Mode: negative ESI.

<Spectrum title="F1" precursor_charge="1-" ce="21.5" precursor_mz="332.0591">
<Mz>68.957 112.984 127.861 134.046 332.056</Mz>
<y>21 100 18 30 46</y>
<assignment>"H2ClS-" "C2H6ClOS-" "" "C5H4N5- deprotonated adenine" "C11H15ClN5O3S- (precursor)"</assignment>
</Spectrum>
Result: C11H15N5O3S, seen as [M+Cl]-; assigned to 5'-methylthioadenosine, CSCC1OC(n2cnc3c(N)ncnc32)C(O)C1O. (p = 0.90). tR 52 s.
Ranked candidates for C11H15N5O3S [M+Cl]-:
5'-methylthioadenosine, CSCC1OC(n2cnc3c(N)ncnc32)C(O)C1O, p=90%
not listed, p=10%

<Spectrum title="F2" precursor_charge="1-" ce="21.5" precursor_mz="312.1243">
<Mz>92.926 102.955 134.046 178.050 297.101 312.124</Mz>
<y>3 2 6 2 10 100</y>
<assignment>"" "" "C4H8NO4-" "C9H8NO3-" "C17H15NO4-•" "C18H18NO4- (precursor)"</assignment>
</Spectrum>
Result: Composition C18H18NO4-; not identified further. (p = 1.00). tR 53 s.

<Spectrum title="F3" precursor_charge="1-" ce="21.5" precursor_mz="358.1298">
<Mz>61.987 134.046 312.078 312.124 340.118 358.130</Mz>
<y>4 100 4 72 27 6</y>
<assignment>"" "C4H8NO4-" "" "C18H18NO4- (loss of CH2O2)" "C19H18NO5- (loss of H2O)" "C19H20NO6- (precursor)"</assignment>
</Spectrum>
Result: Composition C19H20NO6-; not identified further. Another ion of the same compound would help confirm this. (p = 0.98). tR 56 s.

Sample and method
Species: Solanum lycopersicum
Instrument: Thermo Q Exactive Plus Orbitrap
Treatment: control (no waterlogging)
Extract: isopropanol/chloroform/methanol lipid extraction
Material: roots
Strain: Moneymaker
Method: C30 reversed phase, negative mode
Sample: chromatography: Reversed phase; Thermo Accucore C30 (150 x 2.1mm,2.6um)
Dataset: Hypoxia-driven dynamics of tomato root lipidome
